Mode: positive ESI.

{"id": "F1", "precursor_mz": 305.2687, "charge_state": "1+", "peak_mz": [287.2375, 287.2016, 219.1743, 201.1637, 159.1171, 151.1121, 149.0963, 147.1169, 145.1011, 135.0806, 133.1015, 131.1069, 121.1014, 119.0856, 109.0649, 107.0855, 103.0754, 97.1012, 95.0856, 95.0492, 93.0700, 89.0598, 87.0806, 87.0442, 85.1013, 85.0650, 83.0857, 81.0701], "int": [35, 38, 82, 35, 49, 32, 50, 33, 43, 34, 34, 43, 46, 46, 43, 53, 93, 39, 59, 35, 39, 999, 67, 74, 605, 45, 99, 58], "annotation": ["", "", "", "", "", "", "", "", "", "", "", "C7H15O2+", "", "C9H11+", "C7H9O+", "C8H11+", "C5H11O2+", "", "C7H11+", "", "", "", "C5H11O+", "C4H7O2+", "C6H13+", "C5H9O+", "C6H11+", "C6H9+"]}
-> C17H37O4+; most likely C17H36O4 as [M+H]+. No structure assigned. Likely class: Organooxygen compounds. It comes off at 10.7 min.

{"id": "F2", "precursor_mz": 329.1595, "charge_state": "1+", "peak_mz": [311.1653, 201.0895, 185.0811, 173.0958, 159.1177, 157.0134, 151.1120, 149.0964, 139.0027, 133.1012, 131.0856, 129.0183, 125.0961, 123.0806, 121.1011, 119.0856, 111.0804, 111.0077, 109.1014, 109.0649, 107.0857, 105.0697, 99.0439, 98.9842, 95.0855, 95.0494, 93.0700, 85.0649], "int": [48, 85, 246, 46, 49, 428, 68, 46, 267, 63, 47, 999, 80, 63, 56, 54, 48, 61, 55, 79, 73, 47, 57, 78, 83, 53, 52, 79], "annotation": ["", "", "C9H13O4+", "C12H13O+", "C12H15+", "C6H5O5+", "C10H15O+", "", "", "", "C10H11+", "C5H5O4+", "", "", "", "C9H11+", "C7H11O+", "C5H3O3+", "C8H13+", "C7H9O+", "C8H11+", "C8H9+", "C5H7O2+", "", "C7H11+", "C6H7O+", "C7H9+", "C5H9O+"]}
-> The ion is C16H25O7+. It comes off at 10.9 min.

{"id": "F3", "precursor_mz": 390.2849, "charge_state": "1+", "peak_mz": [359.2428, 213.1847, 181.1589, 171.1381, 167.1067, 163.1482, 161.0810, 147.0652, 143.0703, 139.1118, 129.0547, 125.0963, 121.1013, 115.0754, 111.0805, 111.0441, 109.1013, 109.0648, 107.0855, 101.0598, 97.1015, 97.0649, 95.0855, 93.0698, 85.0649, 83.0858, 83.0493, 81.0700], "int": [112, 213, 185, 240, 121, 211, 739, 165, 719, 330, 675, 202, 149, 550, 139, 999, 131, 105, 154, 242, 106, 149, 178, 118, 192, 101, 255, 201], "annotation": ["C19H35O6+", "C13H25O2+", "C12H21O+", "C10H19O2+", "", "C12H19+", "C7H13O4+", "C6H11O4+", "C7H11O3+", "C9H15O+", "C6H9O3+", "", "", "C6H11O2+", "C7H11O+", "C6H7O2+", "C8H13+", "C7H9O+", "C8H11+", "C5H9O2+", "C7H13+", "C6H9O+", "C7H11+", "C7H9+", "C5H9O+", "C6H11+", "C5H7O+", "C6H9+"]}
-> C20H40NO6+; most likely C20H36O6 as [M+NH4]+. No structure assigned. Likely class: Fatty Acyls. It comes off at 10.9 min.

{"id": "F4", "precursor_mz": 378.2485, "charge_state": "1+", "peak_mz": [259.1541, 185.0809, 157.0132, 139.0026, 129.0182, 111.0077], "int": [134, 645, 66, 46, 999, 46], "annotation": ["C13H23O5+", "C9H13O4+", "C6H5O5+", "", "C5H5O4+", "C5H3O3+"]}
-> Neutral formula C18H32O7 ([M+NH4]+); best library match Tributyl citrate, SMILES CCCCOC(=O)CC(O)(CC(=O)OCCCC)C(=O)OCCCC. Regioisomers cannot be ruled out by MS2. (Organic acids and derivatives > Carboxylic acids and derivatives). It comes off at 10.6 min.

{"id": "F5", "precursor_mz": 514.3372, "charge_state": "1+", "peak_mz": [433.2585, 415.2480, 283.1905, 251.1644, 233.1538, 215.1434, 207.1379, 183.1018, 179.1068, 175.1118, 169.1224, 167.1068, 165.0910, 153.0911, 151.1118, 149.0963, 135.0804, 133.1012, 125.0962, 123.0804, 121.1012, 111.0805, 109.0648, 107.0856, 99.0441, 95.0856, 93.0700, 85.0649], "int": [132, 116, 101, 999, 131, 63, 53, 104, 62, 67, 416, 77, 62, 54, 346, 56, 56, 218, 155, 92, 54, 79, 81, 76, 86, 64, 125, 130], "annotation": ["C25H37O6+", "C25H35O5+", "C16H27O4+", "C15H23O3+", "C15H21O2+", "C15H19O+", "C13H19O2+", "", "C11H15O2+", "C12H15O+", "C10H17O2+", "", "", "", "C10H15O+", "", "", "", "", "", "", "C7H11O+", "C7H9O+", "C8H11+", "C5H7O2+", "C7H11+", "C7H9+", "C5H9O+"]}
-> C27H48NO8+; most likely C27H44O8 as [M+NH4]+. No structure assigned. It comes off at 10.6 min.

{"id": "F6", "precursor_mz": 367.2843, "charge_state": "1+", "peak_mz": [239.1642, 223.1695, 221.1538, 203.1432, 185.1325, 165.0911, 163.1119, 161.1326, 161.0961, 159.1170, 147.0805, 145.1012, 143.0856, 133.1012, 129.1275, 127.1117, 121.1012, 119.0856, 113.0597, 111.1169, 109.1013, 105.0699, 97.0648, 95.0492, 85.0649], "int": [75, 61, 308, 159, 101, 32, 50, 55, 36, 54, 40, 87, 31, 33, 64, 34, 247, 76, 839, 104, 87, 34, 278, 999, 46], "annotation": ["C14H23O3+", "C14H23O2+", "C14H21O2+", "", "C14H17+", "", "C11H15O+", "C12H17+", "", "C12H15+", "", "", "", "", "C8H17O+", "", "", "C9H11+", "C6H9O2+", "C8H15+", "C8H13+", "", "C6H9O+", "C6H7O+", "C5H9O+"]}
-> The ion is C22H39O4+. It comes off at 10.9 min.

{"id": "F7", "precursor_mz": 502.3740, "charge_state": "1+", "peak_mz": [485.3486, 359.2063, 291.2317, 249.1487, 209.1171, 183.1017, 169.1225, 167.1069, 165.0911, 163.0755, 153.0911, 151.1119, 149.0963, 147.0804, 135.0806, 133.1010, 133.0861, 125.0962, 123.0804, 121.0649, 111.0805, 109.0649, 107.0857, 99.0442, 95.0856, 93.0699, 89.0598, 85.0649], "int": [265, 608, 340, 590, 308, 271, 273, 323, 771, 252, 253, 277, 353, 250, 298, 266, 766, 305, 298, 932, 332, 367, 301, 243, 268, 322, 999, 452], "annotation": ["C27H49O7+", "C18H31O7+", "", "C15H21O3+", "C12H17O3+", "", "C10H17O2+", "", "", "C10H11O2+", "", "C10H15O+", "", "C10H11O+", "", "", "", "", "", "", "C7H11O+", "C7H9O+", "C8H11+", "C5H7O2+", "C7H11+", "C7H9+", "", "C5H9O+"]}
-> The ion is C27H52NO7+. It comes off at 10.9 min.

{"id": "F8", "precursor_mz": 430.3165, "charge_state": "1+", "peak_mz": [227.1643, 209.1538, 207.1381, 191.1431, 183.1019, 173.1326, 167.1068, 163.1483, 153.0913, 151.1119, 149.1326, 149.0963, 147.1171, 135.1169, 135.0805, 133.1013, 125.0962, 123.0805, 121.1013, 111.0805, 109.1013, 109.0649, 107.0856, 99.0441, 95.0856, 93.0700, 85.0649, 81.0701], "int": [325, 999, 80, 273, 57, 83, 96, 130, 73, 56, 107, 65, 51, 99, 56, 73, 56, 74, 89, 79, 138, 79, 120, 142, 136, 89, 88, 61], "annotation": ["C13H23O3+", "C13H21O2+", "C13H19O2+", "C13H19O+", "", "C13H17+", "", "C12H19+", "", "C10H15O+", "C11H17+", "", "C11H15+", "C10H15+", "", "", "", "", "", "C7H11O+", "C8H13+", "C7H9O+", "C8H11+", "C5H7O2+", "C7H11+", "C7H9+", "C5H9O+", "C6H9+"]}
-> C23H44NO6+; most likely C23H40O6 as [M+NH4]+. No structure assigned. It comes off at 10.6 min.

{"id": "F9", "precursor_mz": 498.3430, "charge_state": "1+", "peak_mz": [417.2636, 207.1376, 183.1019, 181.1225, 167.1068, 165.0911, 163.1119, 153.0910, 151.1117, 149.0962, 147.1169, 145.1013, 137.0961, 135.1167, 133.1012, 125.0962, 123.0805, 121.1011, 121.0648, 111.0805, 109.0648, 107.0856, 99.0441, 95.0856, 93.0699, 89.0599, 85.0649, 81.0701], "int": [470, 619, 985, 497, 999, 676, 466, 551, 697, 602, 504, 517, 474, 474, 617, 899, 776, 693, 487, 759, 858, 779, 761, 887, 700, 495, 966, 565], "annotation": ["C25H37O5+", "C13H19O2+", "", "C11H17O2+", "", "", "C11H15O+", "", "C10H15O+", "", "C11H15+", "", "", "C10H15+", "", "", "", "", "", "C7H11O+", "C7H9O+", "C8H11+", "C5H7O2+", "C7H11+", "C7H9+", "", "C5H9O+", "C6H9+"]}
-> C27H48NO7+; most likely C27H44O7 as [M+NH4]+. No structure assigned. It comes off at 10.8 min.

{"id": "F10", "precursor_mz": 442.3527, "charge_state": "1+", "peak_mz": [393.2644, 375.2530, 271.1537, 251.1641, 207.1381, 193.1224, 183.1020, 181.1224, 167.1069, 165.0910, 151.1119, 149.0964, 137.0961, 135.1169, 133.1012, 125.0962, 123.0804, 121.1012, 121.0649, 119.0856, 111.0805, 109.0649, 107.0855, 99.0441, 95.0856, 93.0699, 85.0650, 81.0701], "int": [808, 604, 784, 639, 628, 541, 659, 580, 904, 688, 841, 569, 628, 531, 792, 873, 642, 858, 661, 582, 728, 714, 920, 689, 920, 856, 999, 731], "annotation": ["", "", "C14H23O5+", "", "C13H19O2+", "C12H17O2+", "", "C11H17O2+", "", "", "C10H15O+", "", "", "C10H15+", "", "", "", "", "", "C9H11+", "C7H11O+", "C7H9O+", "C8H11+", "C5H7O2+", "C7H11+", "C7H9+", "C5H9O+", "C6H9+"]}
-> C25H48NO5+; most likely C25H44O5 as [M+NH4]+. No structure assigned. It comes off at 10.8 min.

{"id": "F11", "precursor_mz": 313.1796, "charge_state": "1+", "peak_mz": [313.1793, 295.1690, 277.1602, 251.1431, 211.1118, 199.1126, 197.0961, 185.0961, 173.0964, 167.1064, 159.0808, 157.1016, 149.0963, 135.0804, 131.0858, 125.0962, 123.0805, 119.0856, 111.0807, 109.1012, 109.0648, 107.0854, 99.0442, 95.0856, 95.0492, 93.0700, 85.0650, 81.0702], "int": [352, 223, 237, 186, 191, 242, 467, 478, 278, 272, 210, 140, 133, 146, 158, 999, 123, 153, 127, 173, 226, 213, 217, 232, 125, 222, 514, 231], "annotation": ["C20H25O3+ precursor", "C20H23O2+", "", "C18H19O+", "C15H15O+", "C14H15O+", "C14H13O+", "C13H13O+", "C12H13O+", "", "C11H11O+", "C12H13+", "", "", "C10H11+", "", "", "C9H11+", "C7H11O+", "C8H13+", "C7H9O+", "C8H11+", "C5H7O2+", "C7H11+", "C6H7O+", "C7H9+", "C5H9O+", "C6H9+"]}
-> The ion is C20H25O3+. It comes off at 11.0 min.

{"id": "F12", "precursor_mz": 373.2374, "charge_state": "1+", "peak_mz": [373.2396, 355.2280, 317.1760, 261.1129, 243.1015, 167.1069, 151.1121, 151.0756, 149.0963, 145.1014, 135.0807, 133.1013, 129.0547, 123.0804, 121.1013, 121.0648, 119.0857, 115.0753, 111.0441, 109.1012, 109.0649, 107.0856, 101.0597, 97.0648, 95.0855, 93.0699, 85.0650, 81.0701], "int": [822, 354, 323, 466, 396, 363, 364, 498, 388, 369, 397, 400, 518, 416, 430, 478, 441, 558, 999, 329, 547, 480, 428, 384, 547, 455, 504, 483], "annotation": ["C23H33O4+ precursor", "C23H31O3+", "C19H25O4+", "C15H17O4+", "C15H15O3+", "", "C10H15O+", "", "", "", "", "", "C6H9O3+", "", "", "", "C9H11+", "C6H11O2+", "C6H7O2+", "C8H13+", "C7H9O+", "C8H11+", "C5H9O2+", "C6H9O+", "C7H11+", "C7H9+", "C5H9O+", "C6H9+"]}
-> The ion is C23H33O4+. It comes off at 10.9 min.

{"id": "F13", "precursor_mz": 366.3215, "charge_state": "1+", "peak_mz": [366.3173, 349.2953, 331.2290, 317.2091, 243.2318, 195.1227, 183.1021, 177.1127, 167.1066, 151.0970, 149.0966, 133.0859, 125.0958, 123.0801, 121.1013, 119.0855, 109.1013, 109.0649, 107.0854, 107.0701, 99.1169, 95.0857, 93.0700, 89.0598, 85.1013, 85.0649, 83.0855, 81.0702], "int": [269, 373, 54, 43, 57, 363, 58, 71, 69, 81, 50, 442, 49, 44, 120, 44, 48, 55, 80, 63, 50, 70, 48, 999, 409, 67, 60, 50], "annotation": ["C19H44NO5+ precursor", "C19H41O5+", "", "", "", "C8H19O5+", "", "", "", "C6H15O4+", "", "", "", "", "", "C9H11+", "C8H13+", "C7H9O+", "C8H11+", "C4H11O3+", "C7H15+", "C7H11+", "C7H9+", "", "C6H13+", "C5H9O+", "C6H11+", "C6H9+"]}
-> C19H44NO5+; most likely C19H40O5 as [M+NH4]+. No structure assigned. Likely class: Organooxygen compounds. It comes off at 10.8 min.

{"id": "F14", "precursor_mz": 322.2953, "charge_state": "1+", "peak_mz": [305.2689, 243.2320, 229.2162, 185.1901, 165.1124, 151.0966, 147.1017, 141.1638, 131.1067, 107.0703, 103.0754, 99.1169, 97.1013, 89.0598, 87.0806, 87.0442, 85.1013, 83.0857], "int": [179, 303, 46, 79, 49, 123, 37, 107, 46, 45, 340, 84, 31, 526, 238, 30, 999, 78], "annotation": ["C17H37O4+", "C15H31O2+", "C14H29O2+", "", "C7H17O4+", "C6H15O4+", "", "C10H21+", "C7H15O2+", "C4H11O3+", "C5H11O2+", "C7H15+", "", "", "C5H11O+", "", "C6H13+", "C6H11+"]}
-> C17H40NO4+; most likely C17H36O4 as [M+NH4]+. No structure assigned. Likely class: Organooxygen compounds. It comes off at 10.7 min.
Structure candidates for C17H36O4 [M+NH4]+, most likely first: 2-[2-(2-undecoxyethoxy)ethoxy]ethanol, CCCCCCCCCCCOCCOCCOCCO 0.21; none of these 0.79

{"id": "F15", "precursor_mz": 482.4052, "charge_state": "1+", "peak_mz": [465.3790, 283.1753, 251.1645, 239.1484, 195.1225, 177.1123, 167.1066, 151.1120, 133.0860, 125.0962, 111.1169, 109.0649, 107.0855, 97.1012, 89.0598, 85.1013, 85.0650, 83.0857], "int": [316, 317, 34, 36, 42, 224, 33, 36, 683, 32, 39, 33, 38, 41, 999, 312, 44, 32], "annotation": ["C25H53O7+", "C12H27O7+", "", "", "C8H19O5+", "", "", "", "", "", "", "", "", "C7H13+", "", "C6H13+", "C5H9O+", ""]}
-> C25H56NO7+; most likely C25H52O7 as [M+NH4]+. No structure assigned. Likely class: Organooxygen compounds. It comes off at 10.9 min.
Structure candidates for C25H52O7 [M+NH4]+, most likely first: CCCCCCCCCCCCCOCCOCCOCCOCCOCCOCCO 0.30; CC(C)CCCCCCCCCCOCCOCCOCCOCCOCCOCCO 0.09; none of these 0.61

{"id": "F16", "precursor_mz": 282.2791, "charge_state": "1+", "peak_mz": [282.2793, 265.2527, 247.2421, 191.1794, 177.1638, 163.1481, 149.1326, 142.1228, 139.1117, 135.1168, 128.1070, 125.0962, 123.1168, 121.1012, 114.0914, 111.1169, 111.0805, 109.1012, 107.0856, 100.0757, 97.1012, 97.0649, 95.0856, 93.0700, 86.0602, 85.1013, 83.0857, 81.0701], "int": [999, 324, 390, 61, 75, 106, 221, 72, 82, 285, 118, 107, 96, 221, 203, 228, 153, 206, 141, 177, 464, 147, 306, 128, 84, 83, 469, 279], "annotation": ["C18H36NO+ precursor", "C18H33O+", "C18H31+", "", "", "", "C11H17+", "C8H16NO+", "C9H15O+", "C10H15+", "C7H14NO+", "", "C9H15+", "", "C6H12NO+", "C8H15+", "C7H11O+", "C8H13+", "C8H11+", "C5H10NO+", "C7H13+", "C6H9O+", "C7H11+", "C7H9+", "C4H8NO+", "C6H13+", "C6H11+", "C6H9+"]}
-> The ion is C18H36NO+. Likely class: Fatty Acyls. It comes off at 11.3 min.

{"id": "F17", "precursor_mz": 280.2637, "charge_state": "1+", "peak_mz": [280.2634, 263.2372, 245.2262, 175.1484, 161.1321, 149.1326, 147.1170, 137.1329, 135.1168, 133.1010, 128.1071, 123.1170, 123.0805, 121.1012, 119.0858, 114.0917, 111.0805, 109.1013, 107.0854, 105.0699, 100.0757, 97.1013, 97.0649, 95.0856, 93.0700, 91.0544, 83.0857, 81.0700], "int": [701, 691, 706, 211, 241, 192, 285, 132, 242, 454, 163, 285, 147, 271, 276, 212, 172, 748, 298, 200, 158, 386, 168, 999, 207, 204, 567, 852], "annotation": ["C18H34NO+ precursor", "C18H31O+", "C18H29+", "", "", "C11H17+", "C11H15+", "C10H17+", "C10H15+", "", "C7H14NO+", "C9H15+", "", "", "C9H11+", "C6H12NO+", "C7H11O+", "C8H13+", "C8H11+", "C8H9+", "C5H10NO+", "C7H13+", "C6H9O+", "C7H11+", "C7H9+", "C7H7+", "C6H11+", "C6H9+"]}
-> The ion is C18H34NO+. Likely class: Fatty Acyls. It comes off at 11.1 min.

{"id": "F18", "precursor_mz": 370.2953, "charge_state": "1+", "peak_mz": [227.1279, 209.1171, 183.1017, 165.0911, 147.0805, 139.0754, 133.0860, 121.0648, 95.0492, 93.0699, 89.0598, 85.1013], "int": [999, 47, 31, 601, 44, 91, 199, 811, 49, 105, 314, 244], "annotation": ["C12H19O4+", "", "", "", "C10H11O+", "", "", "", "C6H7O+", "C7H9+", "", "C6H13+"]}
-> C21H40NO4+; most likely C21H36O4 as [M+NH4]+. No structure assigned. Likely class: Phenol ethers. It comes off at 10.8 min.
Structure candidates for C21H36O4 [M+NH4]+, most likely first: CCCCCCC(C)(C)c1ccc(OCCOCCOCCO)cc1 0.29; none of these 0.71

{"id": "F19", "precursor_mz": 163.0979, "charge_state": "1+", "peak_mz": [163.0980, 140.0819, 136.0870, 123.0791, 122.0714, 121.0760, 98.0713, 97.0761, 95.0604, 82.0527, 81.0449], "int": [886, 286, 277, 442, 999, 30, 31, 114, 103, 434, 405], "annotation": ["C8H11N4+ precursor", "", "C7H10N3+", "", "C6H8N3+", "", "", "C5H9N2+", "C5H7N2+", "", "C4H5N2+"]}
-> The ion is C8H11N4+. It comes off at 11.2 min.

{"id": "F20", "precursor_mz": 407.3365, "charge_state": "1+", "peak_mz": [239.1490, 177.1125, 151.0968, 133.0860, 97.1014, 95.0856, 89.0598, 85.1013], "int": [99, 76, 37, 469, 33, 34, 999, 177], "annotation": ["C10H23O6+", "", "C6H15O4+", "", "C7H13+", "", "", "C6H13+"]}
-> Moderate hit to Laureth-5, O(CCCCCCCCCCCC)CCOCCOCCOCCOCCO; C22H46O6 as [M+H]+. The formula is firmer than the structure. The spectrum does not place double bonds or branches. (Organic oxygen compounds / Organooxygen compounds). It comes off at 11.0 min.

{"id": "F21", "precursor_mz": 394.3528, "charge_state": "1+", "peak_mz": [394.3484, 377.3264, 240.1671, 222.1572, 221.1535, 195.1228, 177.1123, 161.0600, 151.0966, 133.0860, 121.1015, 114.0631, 113.0961, 113.0598, 109.0648, 107.0704, 96.0525, 95.0855, 95.0492, 89.0598, 85.1013, 85.0651, 81.0701], "int": [156, 718, 37, 80, 63, 999, 146, 46, 89, 564, 44, 48, 71, 178, 38, 72, 39, 32, 175, 989, 425, 50, 53], "annotation": ["C21H48NO5+ precursor", "C21H45O5+", "", "", "", "C8H19O5+", "", "", "C6H15O4+", "", "", "", "C7H13O+", "C6H9O2+", "", "C4H11O3+", "", "", "C6H7O+", "", "C6H13+", "C5H9O+", "C6H9+"]}
-> C21H48NO5+; most likely C21H44O5 as [M+NH4]+. No structure assigned. Likely class: Organooxygen compounds. It comes off at 11.0 min.
Structure candidates for C21H44O5 [M+NH4]+, most likely first: 2-[2-[2-(2-tridecoxyethoxy)ethoxy]ethoxy]ethanol, CCCCCCCCCCCCCOCCOCCOCCOCCO 0.39; 2-[2-[2-[2-(11-methyldodecoxy)ethoxy]ethoxy]ethoxy]ethanol, CC(C)CCCCCCCCCCOCCOCCOCCOCCO 0.11; CCCCCCCCCC(C)CCOCCOCCOCCOCCO (in silico) 0.03; none of these 0.47

{"id": "F22", "precursor_mz": 438.3790, "charge_state": "1+", "peak_mz": [421.3526, 239.1489, 195.1228, 177.1124, 151.1117, 151.0966, 141.0909, 133.0860, 125.0961, 123.0804, 121.1013, 111.1169, 109.0649, 107.0854, 97.1012, 95.0857, 95.0492, 89.0598, 85.1013, 85.0649, 83.0857], "int": [397, 506, 49, 145, 35, 58, 37, 719, 43, 33, 41, 36, 32, 31, 33, 50, 39, 999, 363, 37, 35], "annotation": ["C23H49O6+", "C10H23O6+", "C8H19O5+", "", "", "C6H15O4+", "", "", "", "", "", "", "", "", "", "C7H11+", "", "", "C6H13+", "", ""]}
-> C23H52NO6+; most likely C23H48O6 as [M+NH4]+. No structure assigned. Likely class: Organooxygen compounds. It comes off at 10.9 min.
Structure candidates for C23H48O6 [M+NH4]+, most likely first: 2-[2-[2-[2-(2-tridecoxyethoxy)ethoxy]ethoxy]ethoxy]ethanol, CCCCCCCCCCCCCOCCOCCOCCOCCOCCO 0.30; none of these 0.70

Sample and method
Source given for the study: environmental samples
MS platform: Q Exactive
Preparation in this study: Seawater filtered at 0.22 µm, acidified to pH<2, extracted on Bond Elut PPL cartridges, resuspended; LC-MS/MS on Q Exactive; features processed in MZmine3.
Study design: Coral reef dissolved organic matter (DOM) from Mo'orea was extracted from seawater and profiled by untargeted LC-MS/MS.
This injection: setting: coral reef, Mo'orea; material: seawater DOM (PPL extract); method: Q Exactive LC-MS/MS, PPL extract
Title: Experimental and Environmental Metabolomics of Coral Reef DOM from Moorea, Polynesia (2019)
